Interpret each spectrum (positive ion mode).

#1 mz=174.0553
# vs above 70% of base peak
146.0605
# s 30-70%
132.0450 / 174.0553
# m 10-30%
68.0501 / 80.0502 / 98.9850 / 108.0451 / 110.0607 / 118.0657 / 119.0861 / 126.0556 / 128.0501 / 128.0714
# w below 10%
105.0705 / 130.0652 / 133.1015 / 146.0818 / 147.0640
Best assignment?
The ion is C10H8NO2+. Confidence 1.00. Observed at 1089 s.
Fragment ions: 108.0451 C6H6NO+ (loss of C4H2O); 118.0657 C8H8N+ (loss of C2O2); 128.0501 C9H6N+ (loss of CH2O2); 130.0652 C9H8N+ (loss of CO2); 132.0450 C8H6NO+ (loss of C2H2O); 146.0605 C9H8NO+ (loss of CO); 174.0553 C10H8NO2+ precursor

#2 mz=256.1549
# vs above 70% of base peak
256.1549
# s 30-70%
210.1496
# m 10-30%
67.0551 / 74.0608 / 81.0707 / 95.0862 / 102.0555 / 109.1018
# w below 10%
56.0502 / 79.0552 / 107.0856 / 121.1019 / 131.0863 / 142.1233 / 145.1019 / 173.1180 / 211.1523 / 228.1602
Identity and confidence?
The ion is C13H22NO4+. Class: Carboxylic acids and derivatives. Confidence 0.99. Observed at 1090 s.
Fragment ions: 56.0502 C3H6N+; 67.0551 C5H7+; 74.0608 C3H8NO+; 79.0552 C6H7+; 81.0707 C6H9+; 95.0862 C7H11+; 102.0555 C4H8NO2+; 107.0856 C8H11+; 109.1018 C8H13+; 121.1019 C9H13+; 131.0863 C10H11+; 142.1233 C8H16NO+; 145.1019 C11H13+; 173.1180 C9H17O3+ (loss of C4H5NO); 210.1496 C12H20NO2+ (loss of CH2O2); 228.1602 C12H22NO3+ (loss of CO); 256.1549 C13H22NO4+ precursor

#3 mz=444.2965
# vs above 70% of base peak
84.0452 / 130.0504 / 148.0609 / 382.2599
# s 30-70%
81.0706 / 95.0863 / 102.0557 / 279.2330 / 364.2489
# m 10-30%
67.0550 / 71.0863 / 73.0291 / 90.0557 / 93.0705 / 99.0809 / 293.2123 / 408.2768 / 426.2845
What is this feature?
Ion C23H42NO7+, likely [M+H]+ of C23H41NO7; structure open. Class: Carboxylic acids and derivatives. Confidence 0.97. Observed at 1102 s.
Fragment ions: 67.0550 C5H7+; 71.0863 C5H11+; 73.0291 C3H5O2+; 81.0706 C6H9+; 84.0452 C4H6NO+; 90.0557 C3H8NO2+; 93.0705 C7H9+; 95.0863 C7H11+; 99.0809 C6H11O+; 102.0557 C4H8NO2+; 130.0504 C5H8NO3+; 148.0609 C5H10NO4+; 279.2330 C18H31O2+; 293.2123 C18H29O3+; 382.2599 C21H36NO5+ (loss of C2H6O2); 408.2768 C23H38NO5+ (loss of 2 H2O)
Ranked candidates for C23H41NO7 [M+H]+: 2-(17-carboxyheptadecanoylamino)pentanedioic acid, O=C(O)CCCCCCCCCCCCCCCCC(=O)NC(CCC(=O)O)C(=O)O (0.10); none of these (0.90)

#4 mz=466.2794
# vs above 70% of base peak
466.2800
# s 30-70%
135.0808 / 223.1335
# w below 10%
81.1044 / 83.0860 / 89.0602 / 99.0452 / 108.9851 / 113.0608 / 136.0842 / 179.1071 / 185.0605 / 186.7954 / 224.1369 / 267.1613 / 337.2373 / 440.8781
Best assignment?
Ion C25H40NO7+, likely [M+NH4]+ of C25H36O7; structure open. Class: Benzene and substituted derivatives. Confidence 0.95. Observed at 1103 s.
Fragment ions: 83.0860 C6H11+; 99.0452 C5H7O2+; 113.0608 C6H9O2+; 135.0808 C9H11O+; 179.1071 C11H15O2+; 185.0605 C12H9O2+; 223.1335 C13H19O3+; 267.1613 C15H23O4+; 466.2800 C25H40NO7+ precursor
Ranked candidates for C25H36O7 [M+NH4]+: CC(C)(c1ccc(OCCOCCO)cc1)c1ccc(OCCOCCOCCO)cc1 (in silico) (0.21); none of these (0.79)

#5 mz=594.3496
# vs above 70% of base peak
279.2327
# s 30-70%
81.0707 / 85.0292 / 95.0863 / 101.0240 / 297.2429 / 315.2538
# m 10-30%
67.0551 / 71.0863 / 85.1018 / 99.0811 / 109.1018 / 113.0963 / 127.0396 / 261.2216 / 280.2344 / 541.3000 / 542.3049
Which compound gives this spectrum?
Ion C28H52NO12+, likely [M+NH4]+ of C28H48O12; structure open. Confidence 0.99. Observed at 1106 s.
Fragment ions: 67.0551 C5H7+; 71.0863 C5H11+; 81.0707 C6H9+; 85.0292 C4H5O2+; 85.1018 C6H13+; 95.0863 C7H11+; 99.0811 C6H11O+; 101.0240 C4H5O3+; 109.1018 C8H13+; 113.0963 C7H13O+; 127.0396 C6H7O3+; 261.2216 C18H29O+; 279.2327 C18H31O2+; 315.2538 C18H35O4+

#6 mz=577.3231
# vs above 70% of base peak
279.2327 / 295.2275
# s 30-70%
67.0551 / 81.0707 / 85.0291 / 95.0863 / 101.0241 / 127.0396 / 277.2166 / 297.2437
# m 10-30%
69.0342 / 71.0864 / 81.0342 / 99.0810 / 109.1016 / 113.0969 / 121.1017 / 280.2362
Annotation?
The ion is C28H49O12+. Confidence 0.94. Observed at 1107 s.
Fragment ions: 67.0551 C5H7+; 69.0342 C4H5O+; 71.0864 C5H11+; 81.0342 C5H5O+; 81.0707 C6H9+; 85.0291 C4H5O2+; 95.0863 C7H11+; 99.0810 C6H11O+; 101.0241 C4H5O3+; 109.1016 C8H13+; 113.0969 C7H13O+; 121.1017 C9H13+; 127.0396 C6H7O3+; 277.2166 C18H29O2+; 279.2327 C18H31O2+; 295.2275 C18H31O3+; 297.2437 C18H33O3+

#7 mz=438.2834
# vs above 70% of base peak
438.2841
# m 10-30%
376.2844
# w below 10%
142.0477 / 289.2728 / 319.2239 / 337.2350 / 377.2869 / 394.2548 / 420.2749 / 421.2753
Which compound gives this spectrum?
Ion C22H41NNaO6+, likely [M+Na]+ of C22H41NO6; structure open. Confidence 0.99. Observed at 1115 s.
Fragment ions: 142.0477 C4H9NNaO3+; 376.2844 C21H39NNaO3+ (loss of CH2O3); 420.2749 C22H39NNaO5+ (loss of H2O); 438.2841 C22H41NNaO6+ precursor
Ranked candidates for C22H41NO6 [M+Na]+: CC(O)C(NC(=O)CCCCCCCC1OC1CCCCCCCCO)C(=O)O (in silico) (0.07); CC(O)C(NC(=O)CCCCCCCCCCCCCCCCC(=O)O)C(=O)O (in silico) (0.06); none of these (0.87)

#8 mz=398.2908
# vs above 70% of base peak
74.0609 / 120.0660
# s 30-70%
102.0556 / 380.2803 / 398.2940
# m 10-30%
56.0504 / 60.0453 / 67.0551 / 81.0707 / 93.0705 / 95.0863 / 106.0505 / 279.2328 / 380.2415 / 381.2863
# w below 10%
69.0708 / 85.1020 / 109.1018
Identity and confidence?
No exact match. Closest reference: FA 14:1 amide of threonine ([M+H]+ 328.2482), shifted by +70.0419 (+C4H6O). Likely C22H39NO5, observed as [M+H]+. The formula is firmer than the structure. Observed at 1117 s.
Fragment ions: 56.0504 C3H6N+; 60.0453 C2H6NO+; 67.0551 C5H7+; 69.0708 C5H9+; 74.0609 C3H8NO+; 81.0707 C6H9+; 93.0705 C7H9+; 95.0863 C7H11+; 102.0556 C4H8NO2+; 106.0505 C3H8NO3+; 109.1018 C8H13+; 120.0660 C4H10NO3+; 279.2328 C18H31O2+; 380.2803 C22H38NO4+ (loss of H2O); 398.2940 C22H40NO5+ precursor

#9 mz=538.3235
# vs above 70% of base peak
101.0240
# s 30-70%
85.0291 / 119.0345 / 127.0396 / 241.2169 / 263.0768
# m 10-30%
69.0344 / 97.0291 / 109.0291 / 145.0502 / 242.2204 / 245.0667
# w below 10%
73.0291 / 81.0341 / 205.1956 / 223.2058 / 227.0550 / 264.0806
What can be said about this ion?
Ion C25H48NO11+, likely [M+NH4]+ of C25H44O11; structure open. Confidence 0.99. Observed at 1117 s.
Fragment ions: 69.0344 C4H5O+; 73.0291 C3H5O2+; 81.0341 C5H5O+; 85.0291 C4H5O2+; 97.0291 C5H5O2+; 101.0240 C4H5O3+; 109.0291 C6H5O2+; 119.0345 C4H7O4+; 127.0396 C6H7O3+; 145.0502 C6H9O4+; 205.1956 C15H25+; 223.2058 C15H27O+; 241.2169 C15H29O2+; 245.0667 C10H13O7+; 263.0768 C10H15O8+

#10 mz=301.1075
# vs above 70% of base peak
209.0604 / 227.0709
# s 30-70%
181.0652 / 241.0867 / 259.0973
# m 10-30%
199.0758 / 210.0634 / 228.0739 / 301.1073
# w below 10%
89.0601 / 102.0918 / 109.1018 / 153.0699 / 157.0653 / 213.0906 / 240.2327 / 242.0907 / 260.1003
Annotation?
Ion C17H17O5+, likely [M+H]+ of C17H16O5; structure open. Confidence 0.89. Observed at 1123 s.
Fragment ions: 181.0652 C13H9O+; 199.0758 C13H11O2+; 209.0604 C14H9O2+ (loss of C3H8O3); 227.0709 C14H11O3+ (loss of C3H6O2); 241.0867 C15H13O3+ (loss of C2H4O2); 259.0973 C15H15O4+ (loss of C2H2O); 301.1073 C17H17O5+ precursor

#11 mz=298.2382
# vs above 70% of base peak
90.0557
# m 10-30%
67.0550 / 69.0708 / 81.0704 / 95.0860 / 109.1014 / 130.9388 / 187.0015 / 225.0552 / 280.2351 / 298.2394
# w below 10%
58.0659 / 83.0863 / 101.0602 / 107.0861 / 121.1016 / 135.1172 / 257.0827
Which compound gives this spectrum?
Ion C17H32NO3+, likely [M+H]+ of C17H31NO3; structure open. Class: Carboxylic acids and derivatives. Confidence 0.84. Observed at 1123 s.
Fragment ions: 58.0659 C3H8N+; 67.0550 C5H7+; 69.0708 C5H9+; 81.0704 C6H9+; 83.0863 C6H11+; 90.0557 C3H8NO2+; 95.0860 C7H11+; 101.0602 C5H9O2+; 107.0861 C8H11+; 109.1014 C8H13+; 121.1016 C9H13+; 135.1172 C10H15+; 298.2394 C17H32NO3+ precursor

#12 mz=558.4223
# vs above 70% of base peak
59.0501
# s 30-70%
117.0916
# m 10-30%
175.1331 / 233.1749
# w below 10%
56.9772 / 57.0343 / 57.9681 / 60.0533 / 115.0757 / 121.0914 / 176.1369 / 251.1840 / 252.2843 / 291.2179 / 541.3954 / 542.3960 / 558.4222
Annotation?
[M+NH4]+ of C27H56O10: PPG (9), CC(O)COC(C)COC(C)COC(C)COC(C)COC(C)COC(C)COC(C)COC(C)CO. Class: Organooxygen compounds. Confidence 0.96. Observed at 1127 s.
Fragment ions: 57.0343 C3H5O+; 59.0501 C3H7O+; 117.0916 C6H13O2+; 175.1331 C9H19O3+; 233.1749 C12H25O4+; 558.4222 C27H60NO10+ precursor
Ranked candidates for C27H56O10 [M+NH4]+: PPG (9), CC(O)COC(C)COC(C)COC(C)COC(C)COC(C)COC(C)COC(C)COC(C)CO (0.96); none of these (0.04)

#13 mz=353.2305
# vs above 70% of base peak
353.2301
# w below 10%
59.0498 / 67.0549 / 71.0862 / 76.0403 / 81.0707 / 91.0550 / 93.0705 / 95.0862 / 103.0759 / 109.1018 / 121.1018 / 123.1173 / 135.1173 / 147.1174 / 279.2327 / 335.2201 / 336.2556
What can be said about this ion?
Ion C18H34NaO5+, likely [M+Na]+ of C18H34O5; structure open. Class: Fatty Acyls. Confidence 0.96. Observed at 1133 s.
Fragment ions: 59.0498 C3H7O+; 67.0549 C5H7+; 71.0862 C5H11+; 81.0707 C6H9+; 91.0550 C7H7+; 93.0705 C7H9+; 95.0862 C7H11+; 103.0759 C5H11O2+; 109.1018 C8H13+; 121.1018 C9H13+; 123.1173 C9H15+; 135.1173 C10H15+; 147.1174 C11H15+; 279.2327 C18H31O2+ (loss of H3NaO3); 335.2201 C18H32NaO4+ (loss of H2O); 353.2301 C18H34NaO5+ precursor

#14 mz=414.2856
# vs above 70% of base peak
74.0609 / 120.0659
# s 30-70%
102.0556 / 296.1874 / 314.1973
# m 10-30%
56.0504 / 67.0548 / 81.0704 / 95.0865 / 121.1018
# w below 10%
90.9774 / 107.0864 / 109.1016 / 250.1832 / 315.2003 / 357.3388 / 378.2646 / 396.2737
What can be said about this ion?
Ion C22H40NO6+, likely [M+H]+ of C22H39NO6; structure open. Class: Carboxylic acids and derivatives. Confidence 0.95. Observed at 1137 s.
Fragment ions: 56.0504 C3H6N+; 67.0548 C5H7+; 74.0609 C3H8NO+; 81.0704 C6H9+; 95.0865 C7H11+; 102.0556 C4H8NO2+; 107.0864 C8H11+; 109.1016 C8H13+; 120.0659 C4H10NO3+; 121.1018 C9H13+; 296.1874 C16H26NO4+; 314.1973 C16H28NO5+

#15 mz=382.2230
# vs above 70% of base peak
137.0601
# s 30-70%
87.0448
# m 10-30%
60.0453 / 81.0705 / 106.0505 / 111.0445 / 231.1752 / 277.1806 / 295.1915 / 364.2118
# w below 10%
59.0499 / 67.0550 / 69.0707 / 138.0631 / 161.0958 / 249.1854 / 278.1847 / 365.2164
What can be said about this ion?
The ion is C20H32NO6+. Confidence 0.99. Observed at 1144 s.
Fragment ions: 59.0499 C3H7O+; 60.0453 C2H6NO+; 67.0550 C5H7+; 81.0705 C6H9+; 87.0448 C4H7O2+; 106.0505 C3H8NO3+; 111.0445 C6H7O2+; 137.0601 C8H9O2+; 231.1752 C16H23O+; 249.1854 C16H25O2+; 277.1806 C17H25O3+; 295.1915 C17H27O4+ (loss of C3H5NO2)

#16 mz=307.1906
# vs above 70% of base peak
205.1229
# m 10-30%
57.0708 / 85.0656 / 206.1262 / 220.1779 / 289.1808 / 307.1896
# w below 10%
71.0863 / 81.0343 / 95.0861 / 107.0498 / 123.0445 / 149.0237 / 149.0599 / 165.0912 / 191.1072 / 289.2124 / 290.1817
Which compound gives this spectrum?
The ion is C18H27O4+. Confidence 0.99. Observed at 1155 s.
Fragment ions: 57.0708 C4H9+; 71.0863 C5H11+; 81.0343 C5H5O+; 85.0656 C5H9O+; 95.0861 C7H11+; 107.0498 C7H7O+; 149.0599 C9H9O2+; 191.1072 C12H15O2+; 205.1229 C13H17O2+; 289.1808 C18H25O3+ (loss of H2O); 307.1896 C18H27O4+ precursor

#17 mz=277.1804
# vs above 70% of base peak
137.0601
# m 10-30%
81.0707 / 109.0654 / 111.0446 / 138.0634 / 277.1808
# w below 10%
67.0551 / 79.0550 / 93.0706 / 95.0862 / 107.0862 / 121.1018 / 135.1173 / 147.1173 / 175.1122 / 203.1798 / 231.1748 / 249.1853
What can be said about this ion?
The ion is C17H25O3+. Confidence 1.00. Observed at 1161 s.
Fragment ions: 67.0551 C5H7+; 79.0550 C6H7+; 81.0707 C6H9+; 93.0706 C7H9+; 95.0862 C7H11+; 107.0862 C8H11+; 109.0654 C7H9O+; 111.0446 C6H7O2+; 135.1173 C10H15+; 137.0601 C8H9O2+; 147.1173 C11H15+; 203.1798 C15H23+ (loss of C2H2O3); 231.1748 C16H23O+ (loss of CH2O2); 249.1853 C16H25O2+ (loss of CO); 277.1808 C17H25O3+ precursor

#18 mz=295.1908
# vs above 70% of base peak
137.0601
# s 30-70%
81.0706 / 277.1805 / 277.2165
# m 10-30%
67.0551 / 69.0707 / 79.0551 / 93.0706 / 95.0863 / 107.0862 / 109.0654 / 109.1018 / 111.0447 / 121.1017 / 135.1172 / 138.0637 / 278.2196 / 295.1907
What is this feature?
The ion is C17H27O4+. Confidence 0.99. Observed at 1161 s.
Fragment ions: 67.0551 C5H7+; 69.0707 C5H9+; 79.0551 C6H7+; 81.0706 C6H9+; 93.0706 C7H9+; 95.0863 C7H11+; 107.0862 C8H11+; 109.0654 C7H9O+; 109.1018 C8H13+; 111.0447 C6H7O2+; 121.1017 C9H13+; 135.1172 C10H15+; 137.0601 C8H9O2+; 277.1805 C17H25O3+ (loss of H2O); 295.1907 C17H27O4+ precursor

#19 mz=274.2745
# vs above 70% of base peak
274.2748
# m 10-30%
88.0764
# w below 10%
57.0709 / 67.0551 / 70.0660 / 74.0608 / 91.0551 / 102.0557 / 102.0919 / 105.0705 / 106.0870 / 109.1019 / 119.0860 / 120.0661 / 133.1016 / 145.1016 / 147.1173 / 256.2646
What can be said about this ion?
The ion is C16H36NO2+. Confidence 1.00. Observed at 1162 s.
Fragment ions: 57.0709 C4H9+; 67.0551 C5H7+; 109.1019 C8H13+; 256.2646 C16H34NO+ (loss of H2O); 274.2748 C16H36NO2+ precursor

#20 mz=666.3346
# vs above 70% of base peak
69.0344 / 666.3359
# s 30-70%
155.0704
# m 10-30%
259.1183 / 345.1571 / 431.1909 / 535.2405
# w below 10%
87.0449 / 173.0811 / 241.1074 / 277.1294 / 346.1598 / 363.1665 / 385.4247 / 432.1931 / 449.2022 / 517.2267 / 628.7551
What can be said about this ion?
Ion C30H52NO15+, likely [M+NH4]+ of C30H48O15; structure open. Class: Carboxylic acids and derivatives. Confidence 0.91. Observed at 1162 s.
Fragment ions: 69.0344 C4H5O+; 87.0449 C4H7O2+; 155.0704 C8H11O3+; 259.1183 C12H19O6+; 277.1294 C12H21O7+; 345.1571 C16H25O8+; 363.1665 C16H27O9+; 535.2405 C24H39O13+; 666.3359 C30H52NO15+ precursor
Ranked candidates for C30H48O15 [M+NH4]+: CCOC(=O)CC(C)OC(=O)CC(C)OC(=O)CC(C)OC(=O)CC(C)OC(=O)CC(C)OC(=O)CC(C)OC(=O)CC(C)O (in silico) (0.22); none of these (0.78)

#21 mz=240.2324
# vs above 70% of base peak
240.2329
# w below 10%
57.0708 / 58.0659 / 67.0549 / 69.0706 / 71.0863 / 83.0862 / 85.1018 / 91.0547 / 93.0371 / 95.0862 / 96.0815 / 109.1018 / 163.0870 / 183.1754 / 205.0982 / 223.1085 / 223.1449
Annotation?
The ion is C15H30NO+. Confidence 0.92. Observed at 1172 s.
Fragment ions: 57.0708 C4H9+; 58.0659 C3H8N+; 67.0549 C5H7+; 69.0706 C5H9+; 71.0863 C5H11+; 83.0862 C6H11+; 85.1018 C6H13+; 91.0547 C7H7+; 95.0862 C7H11+; 96.0815 C6H10N+; 109.1018 C8H13+; 183.1754 C12H23O+ (loss of C3H7N); 240.2329 C15H30NO+ precursor

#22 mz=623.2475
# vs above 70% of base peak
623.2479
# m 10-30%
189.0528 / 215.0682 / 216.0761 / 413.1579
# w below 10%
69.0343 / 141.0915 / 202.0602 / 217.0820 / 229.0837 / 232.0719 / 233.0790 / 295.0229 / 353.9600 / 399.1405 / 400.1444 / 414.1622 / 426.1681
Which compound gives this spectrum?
Ion C32H40NaO11+, likely [M+Na]+ of C32H40O11; structure open. Confidence 0.99. Observed at 1173 s.
Fragment ions: 69.0343 C4H5O+; 141.0915 C8H13O2+; 189.0528 C9H10NaO3+; 215.0682 C11H12NaO3+; 216.0761 C11H13NaO3+•; 233.0790 C11H14NaO4+; 295.0229 C14H8NaO6+; 623.2479 C32H40NaO11+ precursor

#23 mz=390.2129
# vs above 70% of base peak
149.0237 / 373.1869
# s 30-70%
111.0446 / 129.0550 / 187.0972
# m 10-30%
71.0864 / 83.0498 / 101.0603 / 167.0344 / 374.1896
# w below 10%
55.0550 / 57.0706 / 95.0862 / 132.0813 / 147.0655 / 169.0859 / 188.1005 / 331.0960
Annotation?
The ion is C18H32NO8+. Confidence 0.98. Observed at 1173 s.
Fragment ions: 55.0550 C4H7+; 57.0706 C4H9+; 71.0864 C5H11+; 83.0498 C5H7O+; 101.0603 C5H9O2+; 111.0446 C6H7O2+; 129.0550 C6H9O3+; 147.0655 C6H11O4+; 149.0237 C8H5O3+; 167.0344 C8H7O4+; 169.0859 C9H13O3+; 187.0972 C9H15O4+; 373.1869 C18H29O8+ (loss of NH3)

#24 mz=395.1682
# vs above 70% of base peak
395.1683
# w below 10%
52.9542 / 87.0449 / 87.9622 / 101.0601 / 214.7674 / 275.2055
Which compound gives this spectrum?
The ion is C18H28NaO8+. This ion alone may not settle the call. Confidence 0.94. Observed at 1174 s.
Fragment ions: 87.0449 C4H7O2+; 101.0601 C5H9O2+; 395.1683 C18H28NaO8+ precursor

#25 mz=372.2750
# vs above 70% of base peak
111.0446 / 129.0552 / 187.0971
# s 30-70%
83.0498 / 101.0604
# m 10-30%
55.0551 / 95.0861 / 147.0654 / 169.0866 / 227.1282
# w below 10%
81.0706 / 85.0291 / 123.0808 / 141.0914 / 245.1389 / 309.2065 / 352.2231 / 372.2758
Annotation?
Ion C20H38NO5+, likely [M+NH4]+ of C20H34O5; structure open. Class: Fatty Acyls. Confidence 0.91. Observed at 1187 s.
Fragment ions: 55.0551 C4H7+; 83.0498 C5H7O+; 95.0861 C7H11+; 101.0604 C5H9O2+; 111.0446 C6H7O2+; 129.0552 C6H9O3+; 141.0914 C8H13O2+; 147.0654 C6H11O4+; 169.0866 C9H13O3+; 187.0971 C9H15O4+; 227.1282 C12H19O4+; 372.2758 C20H38NO5+ precursor

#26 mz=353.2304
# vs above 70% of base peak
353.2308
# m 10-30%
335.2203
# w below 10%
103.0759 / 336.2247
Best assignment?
The ion is C18H34NaO5+. Confidence 0.94. Observed at 1188 s.
Fragment ions: 335.2203 C18H32NaO4+ (loss of H2O); 353.2308 C18H34NaO5+ precursor

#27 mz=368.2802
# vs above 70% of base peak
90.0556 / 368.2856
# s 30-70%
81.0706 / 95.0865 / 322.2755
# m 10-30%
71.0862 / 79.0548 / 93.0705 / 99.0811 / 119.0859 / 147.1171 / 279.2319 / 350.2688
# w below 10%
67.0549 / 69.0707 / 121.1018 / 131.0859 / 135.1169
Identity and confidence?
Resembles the [M+H]+ spectrum of FA 17:2 amide of alanine (m/z 338.2690); the precursor differs by +CH2O. Formula C21H37NO4, [M+H]+. The formula is firmer than the structure. Observed at 1194 s.
Fragment ions: 67.0549 C5H7+; 69.0707 C5H9+; 79.0548 C6H7+; 81.0706 C6H9+; 90.0556 C3H8NO2+; 93.0705 C7H9+; 95.0865 C7H11+; 99.0811 C6H11O+; 119.0859 C9H11+; 121.1018 C9H13+; 135.1169 C10H15+; 147.1171 C11H15+; 322.2755 C20H36NO2+ (loss of CH2O2); 368.2856 C21H38NO4+ precursor

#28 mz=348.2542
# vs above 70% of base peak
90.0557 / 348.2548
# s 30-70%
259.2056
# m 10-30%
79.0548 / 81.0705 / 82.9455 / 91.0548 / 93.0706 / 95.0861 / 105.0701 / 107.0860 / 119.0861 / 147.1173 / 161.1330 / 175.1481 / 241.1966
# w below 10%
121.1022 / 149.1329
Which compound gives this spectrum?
The ion is C21H34NO3+. Class: Carboxylic acids and derivatives. Confidence 1.00. Observed at 1200 s.
Fragment ions: 79.0548 C6H7+; 81.0705 C6H9+; 90.0557 C3H8NO2+; 91.0548 C7H7+; 93.0706 C7H9+; 95.0861 C7H11+; 105.0701 C8H9+; 107.0860 C8H11+; 119.0861 C9H11+; 121.1022 C9H13+; 147.1173 C11H15+; 149.1329 C11H17+; 161.1330 C12H17+; 175.1481 C13H19+; 241.1966 C18H25+; 348.2548 C21H34NO3+ precursor

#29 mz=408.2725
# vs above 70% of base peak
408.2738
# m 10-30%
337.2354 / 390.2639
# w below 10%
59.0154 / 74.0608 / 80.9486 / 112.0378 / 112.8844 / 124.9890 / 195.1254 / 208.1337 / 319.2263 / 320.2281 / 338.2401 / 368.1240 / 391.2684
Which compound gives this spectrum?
Ion C21H39NNaO5+, likely [M+Na]+ of C21H39NO5; structure open. Confidence 0.92. Observed at 1210 s.
Fragment ions: 74.0608 C3H8NO+; 112.0378 C3H7NNaO2+; 208.1337 C12H18NO2+; 319.2263 C18H32NaO3+ (loss of C3H7NO2); 390.2639 C21H37NNaO4+ (loss of H2O); 408.2738 C21H39NNaO5+ precursor

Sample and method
Organism: Cyrtopodium glutiniferum
Mass spectrometer: Q Exactive Plus
Preparation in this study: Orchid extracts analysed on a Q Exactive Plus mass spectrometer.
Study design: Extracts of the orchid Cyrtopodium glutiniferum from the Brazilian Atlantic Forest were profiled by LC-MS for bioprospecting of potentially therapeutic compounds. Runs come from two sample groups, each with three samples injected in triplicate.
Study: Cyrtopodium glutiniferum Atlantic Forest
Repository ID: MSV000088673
